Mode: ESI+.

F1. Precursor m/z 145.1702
62.929(3%)
72.081(5%) (C4H10N+)
84.960(6%)
85.028(3%)
99.044(6%)
100.112(100%) (C6H14N+)
101.116(8%)
103.956(5%)
104.009(2%)
118.968(4%)
121.966(19%)
122.020(43%)
123.965(6%)
128.019(2%)
128.144(2%)
Interpretation: Likely formula C8H20N2 ([M+H]+, ion C8H21N2+). Likely class: Organonitrogen compounds. (p = 0.93). Eluted at 4 s.

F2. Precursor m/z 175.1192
60.056(64%)
70.065(100%) (C4H8N+)
71.069(4%)
72.081(5%) (C4H10N+)
112.076(5%)
112.087(7%) (C5H10N3+)
113.071(21%) (C5H9N2O+)
114.055(4%)
114.103(2%) (C5H12N3+)
115.087(10%) (C5H11N2O+)
116.071(62%) (C5H10NO2+ (*CCCC(N)C(=O)O))
117.074(3%)
130.098(23%) (C5H12N3O+)
157.108(5%) (C6H13N4O+)
158.092(20%) (C6H12N3O2+)
159.076(37%)
159.998(2%)
175.119(79%) (C6H15N4O2+ (precursor))
Interpretation: [M+H]+ of Arginine (C6H14N4O2); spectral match. N=C(N)NCCCC(N)C(=O)O. Class: Organic acids and derivatives > Carboxylic acids and derivatives. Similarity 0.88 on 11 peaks. Eluted at 14 s.

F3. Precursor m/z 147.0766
84.044(100%) (C4H6NO+)
84.081(12%)
85.048(4%)
101.071(6%) (C4H9N2O+)
102.055(8%) (C4H8NO2+)
130.050(87%) (C5H8NO3+)
130.087(5%)
131.053(5%)
147.077(6%) (C5H11N2O3+ (precursor))
Interpretation: Putatively Glutamine (C5H10N2O3, [M+H]+): N=C(O)CCC(N)C(=O)O A positional isomer or stereoisomer could give the same spectrum. (Carboxylic acids and derivatives). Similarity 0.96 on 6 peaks. Eluted at 16 s.

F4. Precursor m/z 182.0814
69.034(2%)
91.054(5%) (C7H7+)
95.049(2%) (C6H7O+)
113.964(13%)
119.049(20%) (C8H7O+)
120.053(2%)
123.044(36%) (C7H7O2+)
124.048(2%)
131.975(3%)
136.076(100%) (C8H10NO+)
137.046(3%)
137.079(9%)
141.959(3%)
147.044(21%) (C9H7O2+)
148.047(2%)
159.969(2%)
165.055(45%) (C9H9O3+)
166.058(5%)
182.082(5%) (C9H12NO3+ (precursor))
Interpretation: [M+H]+, C9H11NO3, NC(Cc1ccc(O)cc1)C(=O)O, Tyrosine [level 2]. Compound class: Carboxylic acids and derivatives. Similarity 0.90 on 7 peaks. Eluted at 16 s.

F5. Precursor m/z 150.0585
56.050(88%) (C3H6N+)
57.053(3%)
61.011(28%) (C2H5S+)
62.982(6%)
74.024(4%) (C2H4NO2+)
74.060(7%) (C3H8NO+)
82.945(4%)
84.045(9%) (C4H6NO+)
85.029(3%) (C4H5O2+)
85.048(6%)
86.049(3%)
86.060(7%)
87.026(11%) (C4H7S+)
100.024(6%)
102.055(30%) (C4H8NO2+)
103.058(3%)
104.053(100%) (C4H10NS+)
105.004(2%)
105.056(5%)
110.009(2%)
120.003(8%)
128.019(12%)
128.023(3%)
132.054(6%)
133.032(76%) (C5H9O2S+)
134.035(4%)
150.059(12%) (C5H12NO2S+ (precursor))
Interpretation: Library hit: Methionine; C5H11NO2S; [M+H]+; CSCCC(N)C(=O)O. Compound class: Organic acids and derivatives / Carboxylic acids and derivatives. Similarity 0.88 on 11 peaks. Eluted at 16 s.

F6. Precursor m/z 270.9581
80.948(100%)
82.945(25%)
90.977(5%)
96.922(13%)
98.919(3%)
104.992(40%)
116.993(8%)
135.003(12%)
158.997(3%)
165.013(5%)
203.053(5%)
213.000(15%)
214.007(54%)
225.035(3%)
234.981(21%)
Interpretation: No annotation. Eluted at 17 s.

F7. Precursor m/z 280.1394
69.034(4%)
72.081(25%) (C4H10N+)
80.948(4%)
82.945(3%)
84.081(7%) (C5H10N+)
85.029(4%)
97.028(6%) (C5H5O2+)
102.091(4%)
114.092(2%)
118.086(27%) (C5H12NO2+)
120.003(3%)
127.039(8%) (C6H7O3+)
130.087(13%) (C6H12NO2+)
143.058(4%)
150.078(5%)
150.091(3%)
161.068(3%)
162.050(14%)
164.030(9%)
165.014(2%)
174.969(8%)
196.097(4%) (C10H14NO3+)
198.113(12%) (C10H16NO3+)
216.123(47%) (C10H18NO4+)
217.127(6%)
234.134(12%) (C10H20NO5+)
234.982(3%)
244.118(44%) (C11H18NO5+)
245.122(5%)
262.129(100%) (C11H20NO6+)
263.132(12%)
280.139(3%) (C11H22NO7+ (precursor))
Interpretation: Likely formula C11H21NO7 ([M+H]+, ion C11H22NO7+). Likely class: Carboxylic acids and derivatives. (p = 0.98). Eluted at 17 s.
Structure candidates for C11H21NO7 [M+H]+, most likely first: N-(1-Deoxy-1-fructosyl)valine, CC(C)C(NCC1(O)OC(CO)C(O)C1O)C(=O)O: 0.16; CC(C)C(NCC(=O)C(O)C(O)C(O)CO)C(=O)O: 0.08; N-(1-deoxy-fructopyranos-1-yl)-valine betaine, CC(C)C(NCC1(O)OCC(O)C(O)C1O)C(=O)O: 0.07; none of these: 0.69

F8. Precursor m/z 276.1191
80.948(28%)
82.945(32%)
84.044(26%) (C4H6NO+)
84.081(4%) (C5H10N+)
85.028(4%) (C4H5O2+)
86.097(8%) (C5H12N+)
97.028(3%)
98.060(5%) (C5H8NO+)
101.071(12%) (C4H9N2O+)
102.055(7%) (C4H8NO2+)
127.039(3%)
129.067(3%)
130.050(100%) (C5H8NO3+)
130.087(4%) (C6H12NO2+)
132.102(8%) (C6H14NO2+)
135.003(4%) (C2H3N2O5+)
140.069(7%)
143.057(3%)
144.102(4%) (C7H14NO2+)
147.077(55%) (C5H11N2O3+)
148.061(6%) (C5H10NO4+)
148.080(3%)
161.069(4%)
162.050(9%)
163.061(5%) (C6H11O5+)
164.029(4%)
165.013(5%)
166.084(3%)
168.066(3%)
230.139(12%)
239.086(3%)
241.082(3%)
250.974(3%)
255.021(4%)
258.133(9%)
276.120(6%) (C10H18N3O6+ (precursor))
Interpretation: Composition C10H18N3O6+; not identified further. Likely class: Carboxylic acids and derivatives. (p = 0.99). Eluted at 20 s.

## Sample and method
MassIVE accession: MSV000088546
